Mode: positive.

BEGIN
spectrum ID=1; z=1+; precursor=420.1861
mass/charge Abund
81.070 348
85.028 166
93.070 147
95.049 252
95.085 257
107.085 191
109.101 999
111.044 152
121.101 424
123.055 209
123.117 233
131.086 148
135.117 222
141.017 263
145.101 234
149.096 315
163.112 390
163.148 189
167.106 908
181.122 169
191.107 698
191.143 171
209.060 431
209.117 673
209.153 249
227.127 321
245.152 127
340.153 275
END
C18H30NO10+; most likely C18H26O10 as [M+NH4]+. No structure assigned. (p = 0.91). RT = 3.5 min.
Assigned peaks: 340.153 C17H24O7+•; 227.127 C12H19O4+ loss of C6H11NO6; 209.153 C13H21O2+; 209.117 C12H17O3+; 209.060 C14H9O2+; 191.143 C13H19O+; 191.107 C12H15O2+; 181.122 C11H17O2+; 167.106 C10H15O2+; 163.148 C12H19+; 163.112 C11H15O+; 149.096 C10H13O+; 145.101 C11H13+; 141.017 C6H5O4+; 135.117 C10H15+; 131.086 C10H11+; 123.117 C9H15+; 121.101 C9H13+; 111.044 C6H7O2+; 109.101 C8H13+; 107.085 C8H11+; 95.085 C7H11+; 95.049 C6H7O+; 93.070 C7H9+; 85.028 C4H5O2+; 81.070 C6H9+

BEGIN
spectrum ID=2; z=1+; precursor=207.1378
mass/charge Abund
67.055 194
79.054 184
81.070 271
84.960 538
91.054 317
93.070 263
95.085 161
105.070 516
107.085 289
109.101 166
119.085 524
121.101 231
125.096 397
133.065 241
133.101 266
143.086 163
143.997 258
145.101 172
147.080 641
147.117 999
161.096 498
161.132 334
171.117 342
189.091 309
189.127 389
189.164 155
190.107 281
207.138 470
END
The ion is C13H19O2+. (p = 1.00). RT = 3.5 min.
Assigned peaks: 207.138 C13H19O2+ precursor; 189.127 C13H17O+ loss of H2O; 171.117 C13H15+ loss of 2 H2O; 161.132 C12H17+ loss of CH2O2; 161.096 C11H13O+ loss of C2H6O; 147.117 C11H15+ loss of C2H4O2; 147.080 C10H11O+ loss of C3H8O; 145.101 C11H13+ loss of C2H6O2; 143.086 C11H11+ loss of C2H8O2; 133.101 C10H13+ loss of C3H6O2; 133.065 C9H9O+ loss of C4H10O; 125.096 C8H13O+ loss of C5H6O; 121.101 C9H13+ loss of C4H6O2; 119.085 C9H11+ loss of C4H8O2; 109.101 C8H13+ loss of C5H6O2; 107.085 C8H11+ loss of C5H8O2; 105.070 C8H9+ loss of C5H10O2; 95.085 C7H11+ loss of C6H8O2; 93.070 C7H9+ loss of C6H10O2; 91.054 C7H7+ loss of C6H12O2; 81.070 C6H9+ loss of C7H10O2; 79.054 C6H7+ loss of C7H12O2; 67.055 C5H7+ loss of C8H12O2

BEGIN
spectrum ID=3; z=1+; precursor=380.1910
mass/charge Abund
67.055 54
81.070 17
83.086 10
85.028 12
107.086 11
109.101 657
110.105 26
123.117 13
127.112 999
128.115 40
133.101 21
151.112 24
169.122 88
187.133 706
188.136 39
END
C16H30NO9+; most likely C16H26O9 as [M+NH4]+. No structure assigned. (p = 0.98). RT = 3.6 min.
Assigned peaks: 187.133 C10H19O3+ loss of C6H11NO6; 169.122 C10H17O2+; 127.112 C8H15O+; 109.101 C8H13+; 67.055 C5H7+

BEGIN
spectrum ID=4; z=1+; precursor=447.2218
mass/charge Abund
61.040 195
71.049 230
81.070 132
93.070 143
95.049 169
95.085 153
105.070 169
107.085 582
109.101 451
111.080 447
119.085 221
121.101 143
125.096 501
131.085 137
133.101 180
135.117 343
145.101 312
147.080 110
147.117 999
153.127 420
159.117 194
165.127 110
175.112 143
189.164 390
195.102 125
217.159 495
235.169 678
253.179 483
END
The ion is C21H35O10+. (p = 0.98). RT = 3.6 min.
Assigned peaks: 253.179 C15H25O3+ loss of C6H10O7; 235.169 C15H23O2+; 217.159 C15H21O+; 195.102 C11H15O3+; 189.164 C14H21+; 175.112 C12H15O+; 165.127 C11H17O+; 159.117 C12H15+; 153.127 C10H17O+; 147.117 C11H15+; 147.080 C10H11O+; 145.101 C11H13+; 135.117 C10H15+; 133.101 C10H13+; 131.085 C10H11+; 125.096 C8H13O+; 121.101 C9H13+; 119.085 C9H11+; 111.080 C7H11O+; 109.101 C8H13+; 107.085 C8H11+; 105.070 C8H9+; 95.085 C7H11+; 95.049 C6H7O+; 93.070 C7H9+; 81.070 C6H9+; 71.049 C4H7O+

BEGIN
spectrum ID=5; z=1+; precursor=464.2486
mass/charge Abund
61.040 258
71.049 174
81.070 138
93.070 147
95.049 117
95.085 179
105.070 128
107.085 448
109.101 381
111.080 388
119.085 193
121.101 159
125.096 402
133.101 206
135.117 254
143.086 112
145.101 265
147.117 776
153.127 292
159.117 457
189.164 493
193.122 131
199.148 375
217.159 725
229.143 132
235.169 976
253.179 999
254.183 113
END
C21H38NO10+; most likely C21H34O10 as [M+NH4]+. No structure assigned. (p = 0.97). RT = 3.6 min.
Assigned peaks: 253.179 C15H25O3+; 235.169 C15H23O2+; 229.143 C12H21O4+; 217.159 C15H21O+; 199.148 C15H19+; 193.122 C12H17O2+; 189.164 C14H21+; 159.117 C12H15+; 153.127 C10H17O+; 147.117 C11H15+; 145.101 C11H13+; 143.086 C11H11+; 135.117 C10H15+; 133.101 C10H13+; 125.096 C8H13O+; 121.101 C9H13+; 119.085 C9H11+; 111.080 C7H11O+; 109.101 C8H13+; 107.085 C8H11+; 105.070 C8H9+; 95.085 C7H11+; 95.049 C6H7O+; 93.070 C7H9+; 81.070 C6H9+; 71.049 C4H7O+

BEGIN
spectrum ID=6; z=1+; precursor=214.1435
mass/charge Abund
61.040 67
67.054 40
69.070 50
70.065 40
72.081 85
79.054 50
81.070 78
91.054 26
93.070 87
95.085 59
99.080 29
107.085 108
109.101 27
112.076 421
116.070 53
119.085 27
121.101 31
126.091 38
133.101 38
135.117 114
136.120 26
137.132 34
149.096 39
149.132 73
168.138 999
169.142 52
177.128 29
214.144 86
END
The ion is C11H20NO3+. Likely class: Carboxylic acids and derivatives. May be an in-source fragment. (p = 1.00). RT = 3.6 min.
Assigned peaks: 214.144 C11H20NO3+ precursor; 168.138 C10H18NO+ loss of CH2O2; 135.117 C10H15+ loss of CH5NO3; 116.070 C5H10NO2+ loss of C6H10O; 112.076 C6H10NO+ loss of C5H10O2; 107.085 C8H11+ loss of C3H9NO3; 95.085 C7H11+ loss of C4H9NO3; 93.070 C7H9+ loss of C4H11NO3; 81.070 C6H9+ loss of C5H11NO3; 79.054 C6H7+ loss of C5H13NO3; 72.081 C4H10N+ loss of C7H10O3; 70.065 C4H8N+ loss of C7H12O3; 69.070 C5H9+ loss of C6H11NO3; 67.054 C5H7+ loss of C6H13NO3

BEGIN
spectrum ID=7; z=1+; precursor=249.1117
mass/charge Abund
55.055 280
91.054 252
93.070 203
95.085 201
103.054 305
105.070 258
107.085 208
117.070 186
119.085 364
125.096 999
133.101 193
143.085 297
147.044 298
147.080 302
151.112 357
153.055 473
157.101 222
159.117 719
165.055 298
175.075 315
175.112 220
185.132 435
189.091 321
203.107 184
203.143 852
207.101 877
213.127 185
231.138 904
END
The ion is C14H17O4+. (p = 0.99). RT = 3.6 min.
Assigned peaks: 207.101 C12H15O3+ loss of C2H2O; 203.107 C13H15O2+ loss of CH2O2; 189.091 C12H13O2+ loss of C2H4O2; 175.112 C12H15O+ loss of C2H2O3; 175.075 C11H11O2+ loss of C3H6O2; 165.055 C9H9O3+ loss of C5H8O; 159.117 C12H15+ loss of C2H2O4; 157.101 C12H13+ loss of C2H4O4; 153.055 C8H9O3+ loss of C6H8O; 151.112 C10H15O+ loss of C4H2O3; 147.080 C10H11O+ loss of C4H6O3; 147.044 C9H7O2+ loss of C5H10O2; 143.085 C11H11+ loss of C3H6O4; 133.101 C10H13+ loss of C4H4O4; 125.096 C8H13O+ loss of C6H4O3; 119.085 C9H11+ loss of C5H6O4; 117.070 C9H9+ loss of C5H8O4; 107.085 C8H11+ loss of C6H6O4; 105.070 C8H9+ loss of C6H8O4; 103.054 C8H7+ loss of C6H10O4; 95.085 C7H11+ loss of C7H6O4; 93.070 C7H9+ loss of C7H8O4; 91.054 C7H7+ loss of C7H10O4; 55.055 C4H7+ loss of C10H10O4

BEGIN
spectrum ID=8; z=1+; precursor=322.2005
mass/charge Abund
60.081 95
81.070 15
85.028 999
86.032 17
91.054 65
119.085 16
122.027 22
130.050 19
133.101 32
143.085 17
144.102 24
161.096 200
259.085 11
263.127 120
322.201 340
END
The ion is C18H28NO4+. (p = 1.00). RT = 3.6 min.
Assigned peaks: 322.201 C18H28NO4+ precursor; 263.127 C15H19O4+ loss of C3H9N; 161.096 C11H13O+ loss of C7H15NO3; 91.054 C7H7+; 85.028 C4H5O2+; 60.081 C3H10N+

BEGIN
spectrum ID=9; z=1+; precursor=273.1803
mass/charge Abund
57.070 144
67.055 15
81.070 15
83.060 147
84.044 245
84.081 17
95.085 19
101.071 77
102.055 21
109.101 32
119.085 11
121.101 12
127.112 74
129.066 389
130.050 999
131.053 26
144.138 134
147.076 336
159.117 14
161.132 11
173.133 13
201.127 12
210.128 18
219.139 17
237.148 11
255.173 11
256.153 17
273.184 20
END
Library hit: CCCCCCCC(=O)NC(CCC(N)=O)C(=O)O; C13H24N2O4; [M+H]+. RT = 3.6 min.
Assigned peaks: 273.184 C13H25N2O4+ precursor; 147.076 C5H11N2O3+ from *NC(CCC(N)=O)C(=O)O; 144.138 C8H18NO+ from *NC(=O)CCCCCCC; 130.050 C5H8NO3+ from *C(CCC(N)=O)C(=O)O; 129.066 C5H9N2O2+ loss of C8H16O2; 127.112 C8H15O+ from *C(=O)CCCCCCC; 109.101 C8H13+ loss of C5H12N2O4; 102.055 C4H8NO2+ loss of C9H17NO2; 101.071 C4H9N2O+ loss of C9H16O3; 84.044 C4H6NO+ loss of C9H19NO3; 83.060 C4H7N2+ loss of C9H18O4; 67.055 C5H7+; 57.070 C4H9+ from *CCCC

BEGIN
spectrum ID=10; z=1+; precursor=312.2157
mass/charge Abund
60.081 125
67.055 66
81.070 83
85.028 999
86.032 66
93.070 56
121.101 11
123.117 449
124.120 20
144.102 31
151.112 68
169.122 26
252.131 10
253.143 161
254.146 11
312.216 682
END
CAR 10:2, C17H29NO4, [M+H]+; acylcarnitine by its class-specific fragments. RT = 3.6 min.
Assigned peaks: 312.216 C17H30NO4+ precursor; 253.143 C14H21O4+ loss of C3H9N; 151.112 C10H15O+ loss of C7H15NO3; 123.117 C9H15+ loss of C8H15NO4; 93.070 C7H9+; 85.028 C4H5O2+; 81.070 C6H9+; 67.055 C5H7+; 60.081 C3H10N+

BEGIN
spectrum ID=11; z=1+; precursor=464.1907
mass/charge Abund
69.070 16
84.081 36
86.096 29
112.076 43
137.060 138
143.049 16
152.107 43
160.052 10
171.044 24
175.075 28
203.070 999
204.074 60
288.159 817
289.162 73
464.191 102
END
C23H30NO9+; most likely C23H29NO9 as [M+H]+. No structure assigned. Likely class: Organooxygen compounds. (p = 0.99). RT = 3.7 min.
Structure candidates for C23H29NO9 [M+H]+, most likely first: 21% COc1cc(C=CC=CC(=O)N2CCCCC2)ccc1OC1OC(C(=O)O)C(O)C(O)C1O (in silico); 3% COc1ccc(C=CC=CC(=O)N2CCCCC2)cc1OC1OC(C(=O)O)C(O)C(O)C1O (in silico); 76% something else
Assigned peaks: 464.191 C23H30NO9+ precursor; 288.159 C17H22NO3+ loss of C6H8O6; 203.070 C12H11O3+; 152.107 C9H14NO+; 137.060 C8H9O2+; 112.076 C6H10NO+

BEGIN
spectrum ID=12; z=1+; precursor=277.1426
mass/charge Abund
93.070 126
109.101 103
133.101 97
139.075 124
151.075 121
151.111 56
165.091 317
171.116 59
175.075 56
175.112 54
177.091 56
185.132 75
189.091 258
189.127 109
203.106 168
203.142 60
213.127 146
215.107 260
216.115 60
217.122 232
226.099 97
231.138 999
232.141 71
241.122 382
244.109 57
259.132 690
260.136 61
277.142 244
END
The ion is C16H21O4+. (p = 1.00). RT = 3.7 min.
Assigned peaks: 277.142 C16H21O4+ precursor; 259.132 C16H19O3+ loss of H2O; 241.122 C16H17O2+ loss of 2 H2O; 231.138 C15H19O2+ loss of CH2O2; 217.122 C14H17O2+ loss of C2H4O2; 215.107 C14H15O2+ loss of C2H6O2; 213.127 C15H17O+ loss of CH2O2 + H2O; 203.142 C14H19O+ loss of C2H2O3; 203.106 C13H15O2+ loss of C3H6O2; 189.127 C13H17O+ loss of C3H4O3; 189.091 C12H13O2+ loss of C4H8O2; 185.132 C14H17+ loss of C2H4O4; 177.091 C11H13O2+ loss of C5H8O2; 175.112 C12H15O+ loss of C4H6O3; 175.075 C11H11O2+ loss of C5H10O2; 171.116 C13H15+ loss of C3H6O4; 165.091 C10H13O2+ loss of C6H8O2; 151.111 C10H15O+ loss of C6H6O3; 151.075 C9H11O2+ loss of C7H10O2; 139.075 C8H11O2+ loss of C8H10O2; 133.101 C10H13+ loss of C6H8O4; 109.101 C8H13+ loss of C8H8O4; 93.070 C7H9+ loss of C9H12O4

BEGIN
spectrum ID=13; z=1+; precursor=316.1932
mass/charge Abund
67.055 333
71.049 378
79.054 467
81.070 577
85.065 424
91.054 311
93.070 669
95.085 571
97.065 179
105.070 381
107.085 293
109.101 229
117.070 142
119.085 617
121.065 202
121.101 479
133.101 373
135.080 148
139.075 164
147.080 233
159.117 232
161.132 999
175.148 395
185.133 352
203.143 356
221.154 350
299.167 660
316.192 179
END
Best ion formula, uncertain: C16H30NO3S+. (p = 0.78). RT = 3.7 min.
Assigned peaks: 316.192 C16H30NO3S+ precursor; 299.167 C16H27O3S+ loss of NH3; 221.154 C14H21O2+ loss of C2H9NOS; 203.143 C14H19O+ loss of C2H11NO2S; 185.133 C14H17+ loss of C2H13NO3S; 175.148 C13H19+ loss of C3H11NO3S; 161.132 C12H17+ loss of C4H13NO3S; 159.117 C12H15+ loss of C4H15NO3S; 147.080 C10H11O+ loss of C6H19NO2S; 139.075 C8H11O2+ loss of C8H19NOS; 135.080 C9H11O+ loss of C7H19NO2S; 133.101 C10H13+ loss of C6H17NO3S; 121.101 C9H13+ loss of C7H17NO3S; 121.065 C8H9O+ loss of C8H21NO2S; 119.085 C9H11+ loss of C7H19NO3S; 117.070 C9H9+ loss of C7H21NO3S; 109.101 C8H13+; 107.085 C8H11+; 105.070 C8H9+; 97.065 C6H9O+; 95.085 C7H11+; 93.070 C7H9+; 91.054 C7H7+; 85.065 C5H9O+; 81.070 C6H9+; 79.054 C6H7+; 71.049 C4H7O+; 67.055 C5H7+

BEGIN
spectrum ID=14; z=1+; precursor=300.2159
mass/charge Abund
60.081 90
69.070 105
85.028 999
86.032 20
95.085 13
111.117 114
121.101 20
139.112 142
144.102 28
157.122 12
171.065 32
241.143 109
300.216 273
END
CAR 9:1, C16H29NO4, [M+H]+; acylcarnitine by its class-specific fragments. RT = 3.7 min.
Assigned peaks: 300.216 C16H30NO4+ precursor; 241.143 C13H21O4+ loss of C3H9N; 139.112 C9H15O+ loss of C7H15NO3; 111.117 C8H15+ loss of C8H15NO4; 85.028 C4H5O2+; 69.070 C5H9+; 60.081 C3H10N+

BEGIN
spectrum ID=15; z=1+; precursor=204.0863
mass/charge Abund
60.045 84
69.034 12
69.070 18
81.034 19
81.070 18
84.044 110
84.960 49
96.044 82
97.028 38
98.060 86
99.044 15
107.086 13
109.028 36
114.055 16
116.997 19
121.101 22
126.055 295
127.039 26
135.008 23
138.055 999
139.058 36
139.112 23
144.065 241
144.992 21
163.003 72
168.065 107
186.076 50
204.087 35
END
The ion is C8H14NO5+. (p = 1.00). RT = 3.7 min.
Assigned peaks: 204.087 C8H14NO5+ precursor; 186.076 C8H12NO4+ loss of H2O; 168.065 C8H10NO3+ loss of 2 H2O; 144.065 C6H10NO3+ loss of C2H4O2; 138.055 C7H8NO2+ loss of CH6O3; 126.055 C6H8NO2+ loss of C2H6O3; 98.060 C5H8NO+ loss of C3H6O4; 96.044 C5H6NO+ loss of C3H8O4; 84.044 C4H6NO+ loss of C4H8O4; 60.045 C2H6NO+ loss of C6H8O4

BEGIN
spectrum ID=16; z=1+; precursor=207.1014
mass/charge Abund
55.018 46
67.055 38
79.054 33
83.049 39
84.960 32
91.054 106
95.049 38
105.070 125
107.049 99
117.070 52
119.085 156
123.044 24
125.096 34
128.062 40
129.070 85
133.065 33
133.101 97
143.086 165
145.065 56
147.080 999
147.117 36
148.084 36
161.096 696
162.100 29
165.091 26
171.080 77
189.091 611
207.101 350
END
Level 3: related to the [M+H]+ ion of 7,8-dihydroxy-3,5,7-trimethyl-8H-isochromen-6-one, CC1=CC2=C(C)C(=O)C(C)(O)C(O)C2=CO1, with -O (-15.9949 Da). So [M+H]+ of C12H14O3. Probably one oxygen fewer (a deoxy form); the site is not known. Treat the relationship as a lead only. RT = 3.7 min.
Assigned peaks: 207.101 C12H15O3+ precursor; 189.091 C12H13O2+ loss of H2O; 161.096 C11H13O+ loss of CH2O2; 147.080 C10H11O+ loss of C2H4O2; 145.065 C10H9O+ loss of C2H6O2; 143.086 C11H11+ loss of CH2O2 + H2O; 133.101 C10H13+ loss of C2H2O3; 133.065 C9H9O+ loss of C3H6O2; 129.070 C10H9+ loss of C2H6O3; 119.085 C9H11+ loss of C3H4O3; 117.070 C9H9+ loss of C3H6O3; 107.049 C7H7O+ loss of C5H8O2; 105.070 C8H9+ loss of C4H6O3; 95.049 C6H7O+ loss of C6H8O2; 91.054 C7H7+ loss of C5H8O3; 79.054 C6H7+ loss of C6H8O3; 55.018 C3H3O+ loss of C9H12O2

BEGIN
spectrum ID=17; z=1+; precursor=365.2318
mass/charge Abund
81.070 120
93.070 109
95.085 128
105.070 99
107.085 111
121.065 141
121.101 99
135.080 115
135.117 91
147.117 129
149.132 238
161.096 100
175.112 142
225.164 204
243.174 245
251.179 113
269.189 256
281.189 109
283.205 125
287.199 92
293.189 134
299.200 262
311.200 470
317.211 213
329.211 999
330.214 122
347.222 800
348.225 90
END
The ion is C21H33O5+. Likely class: Steroids and steroid derivatives. (p = 1.00). RT = 3.7 min.
Assigned peaks: 347.222 C21H31O4+ loss of H2O; 329.211 C21H29O3+ loss of 2 H2O; 317.211 C20H29O3+ loss of CH4O2; 311.200 C21H27O2+ loss of 3 H2O; 299.200 C20H27O2+ loss of CH6O3; 293.189 C21H25O+ loss of H8O4; 287.199 C19H27O2+ loss of C2H6O3; 283.205 C20H27O+ loss of CH6O4; 281.189 C20H25O+ loss of CH8O4; 269.189 C19H25O+ loss of C2H8O4; 251.179 C19H23+ loss of C2H10O5; 243.174 C17H23O+ loss of C4H10O4; 175.112 C12H15O+ loss of C9H18O4; 161.096 C11H13O+; 149.132 C11H17+; 147.117 C11H15+; 135.117 C10H15+; 135.080 C9H11O+; 121.101 C9H13+; 121.065 C8H9O+; 107.085 C8H11+; 105.070 C8H9+; 95.085 C7H11+; 93.070 C7H9+; 81.070 C6H9+

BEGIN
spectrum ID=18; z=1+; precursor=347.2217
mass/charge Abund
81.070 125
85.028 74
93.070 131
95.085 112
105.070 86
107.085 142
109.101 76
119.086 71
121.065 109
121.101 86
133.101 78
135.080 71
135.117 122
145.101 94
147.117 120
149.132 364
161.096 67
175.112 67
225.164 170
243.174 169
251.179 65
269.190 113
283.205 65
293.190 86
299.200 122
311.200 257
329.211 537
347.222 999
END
The ion is C21H31O4+. (p = 1.00) Possibly an in-source product of scan 17. RT = 3.7 min.
Assigned peaks: 347.222 C21H31O4+ precursor; 329.211 C21H29O3+ loss of H2O; 311.200 C21H27O2+ loss of 2 H2O; 299.200 C20H27O2+ loss of CH4O2; 293.190 C21H25O+ loss of 3 H2O; 283.205 C20H27O+ loss of CH2O2 + H2O; 269.190 C19H25O+ loss of C2H6O3; 251.179 C19H23+ loss of C2H8O4; 243.174 C17H23O+ loss of C4H8O3; 225.164 C17H21+ loss of C4H10O4; 175.112 C12H15O+ loss of C9H16O3; 161.096 C11H13O+ loss of C10H18O3; 149.132 C11H17+ loss of C10H14O4; 147.117 C11H15+; 145.101 C11H13+; 135.117 C10H15+; 135.080 C9H11O+; 133.101 C10H13+; 121.101 C9H13+; 121.065 C8H9O+; 119.086 C9H11+; 109.101 C8H13+; 107.085 C8H11+; 105.070 C8H9+; 95.085 C7H11+; 93.070 C7H9+; 85.028 C4H5O2+; 81.070 C6H9+

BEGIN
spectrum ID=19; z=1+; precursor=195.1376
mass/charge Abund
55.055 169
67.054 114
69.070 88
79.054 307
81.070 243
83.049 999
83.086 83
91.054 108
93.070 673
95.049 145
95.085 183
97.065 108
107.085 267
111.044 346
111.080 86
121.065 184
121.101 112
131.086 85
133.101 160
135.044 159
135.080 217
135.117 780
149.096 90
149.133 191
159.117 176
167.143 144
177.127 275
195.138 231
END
The ion is C12H19O2+. (p = 1.00). RT = 3.8 min.
Assigned peaks: 195.138 C12H19O2+ precursor; 177.127 C12H17O+ loss of H2O; 167.143 C11H19O+ loss of CO; 159.117 C12H15+ loss of 2 H2O; 149.133 C11H17+ loss of CH2O2; 149.096 C10H13O+ loss of C2H6O; 135.117 C10H15+ loss of C2H4O2; 135.080 C9H11O+ loss of C3H8O; 133.101 C10H13+ loss of C2H6O2; 131.086 C10H11+ loss of C2H8O2; 121.101 C9H13+ loss of C3H6O2; 121.065 C8H9O+ loss of C4H10O; 111.080 C7H11O+ loss of C5H8O; 111.044 C6H7O2+ loss of C6H12; 107.085 C8H11+ loss of C4H8O2; 97.065 C6H9O+ loss of C6H10O; 95.085 C7H11+ loss of C5H8O2; 95.049 C6H7O+ loss of C6H12O; 93.070 C7H9+ loss of C5H10O2; 91.054 C7H7+ loss of C5H12O2; 83.086 C6H11+ loss of C6H8O2; 83.049 C5H7O+ loss of C7H12O; 81.070 C6H9+ loss of C6H10O2; 79.054 C6H7+ loss of C6H12O2; 69.070 C5H9+ loss of C7H10O2; 67.054 C5H7+ loss of C7H12O2; 55.055 C4H7+ loss of C8H12O2

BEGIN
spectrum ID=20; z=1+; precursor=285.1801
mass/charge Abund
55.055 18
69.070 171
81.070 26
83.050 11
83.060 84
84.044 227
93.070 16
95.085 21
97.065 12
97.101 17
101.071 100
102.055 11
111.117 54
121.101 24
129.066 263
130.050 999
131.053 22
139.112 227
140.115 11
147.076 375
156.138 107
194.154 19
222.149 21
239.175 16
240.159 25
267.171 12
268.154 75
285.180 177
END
The ion is C14H25N2O4+. Likely class: Carboxylic acids and derivatives. (p = 1.00). RT = 3.8 min.
Assigned peaks: 285.180 C14H25N2O4+ precursor; 268.154 C14H22NO4+ loss of NH3; 156.138 C9H18NO+ loss of C5H7NO3; 147.076 C5H11N2O3+ loss of C9H14O; 139.112 C9H15O+ loss of C5H10N2O3; 130.050 C5H8NO3+ loss of C9H17NO; 129.066 C5H9N2O2+ loss of C9H16O2; 111.117 C8H15+ loss of C6H10N2O4; 101.071 C4H9N2O+ loss of C10H16O3; 84.044 C4H6NO+; 83.060 C4H7N2+; 69.070 C5H9+

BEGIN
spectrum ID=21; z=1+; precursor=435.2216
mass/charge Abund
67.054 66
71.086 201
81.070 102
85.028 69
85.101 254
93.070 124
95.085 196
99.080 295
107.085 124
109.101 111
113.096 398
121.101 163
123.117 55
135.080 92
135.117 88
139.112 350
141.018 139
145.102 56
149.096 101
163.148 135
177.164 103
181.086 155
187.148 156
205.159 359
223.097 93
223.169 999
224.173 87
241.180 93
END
C20H35O10+; most likely C20H34O10 as [M+H]+. No structure assigned. Likely class: Fatty Acyls. (p = 0.91). RT = 3.8 min.
Assigned peaks: 241.180 C14H25O3+ loss of C6H10O7; 223.169 C14H23O2+; 223.097 C12H15O4+; 205.159 C14H21O+; 187.148 C14H19+; 181.086 C10H13O3+; 177.164 C13H21+; 163.148 C12H19+; 149.096 C10H13O+; 145.102 C11H13+; 141.018 C6H5O4+; 139.112 C9H15O+; 135.117 C10H15+; 135.080 C9H11O+; 123.117 C9H15+; 121.101 C9H13+; 113.096 C7H13O+; 109.101 C8H13+; 107.085 C8H11+; 99.080 C6H11O+; 95.085 C7H11+; 93.070 C7H9+; 85.101 C6H13+; 85.028 C4H5O2+; 81.070 C6H9+; 71.086 C5H11+; 67.054 C5H7+

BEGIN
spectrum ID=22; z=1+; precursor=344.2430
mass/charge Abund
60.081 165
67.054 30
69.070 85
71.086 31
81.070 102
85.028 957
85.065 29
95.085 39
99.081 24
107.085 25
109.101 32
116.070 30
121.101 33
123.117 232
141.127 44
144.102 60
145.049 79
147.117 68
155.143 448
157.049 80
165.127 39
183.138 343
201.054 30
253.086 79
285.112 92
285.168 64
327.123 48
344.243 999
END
acylcarnitine; CAR 11:1;O; C18H33NO5; [M+H]+. RT = 3.8 min.
Assigned peaks: 344.243 C18H34NO5+ precursor; 285.168 C15H25O5+ loss of C3H9N; 183.138 C11H19O2+ loss of C7H15NO3; 165.127 C11H17O+ loss of C7H17NO4; 157.049 C7H9O4+ loss of C11H25NO; 155.143 C10H19O+ loss of C8H15NO4; 147.117 C11H15+ loss of C7H19NO5; 145.049 C6H9O4+ loss of C12H25NO; 144.102 C7H14NO2+; 141.127 C9H17O+; 123.117 C9H15+; 95.085 C7H11+; 85.028 C4H5O2+; 81.070 C6H9+; 69.070 C5H9+; 60.081 C3H10N+

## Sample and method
Organism or sample type: Homo sapiens
Acquired on: Q Exactive
Preparation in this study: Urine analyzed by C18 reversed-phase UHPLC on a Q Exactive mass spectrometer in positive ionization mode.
This injection: material: urine; clinical group: type 1 diabetes; method: C18 RP-UHPLC positive mode, Q Exactive
Dataset: SEED Grants - - Urine
MassIVE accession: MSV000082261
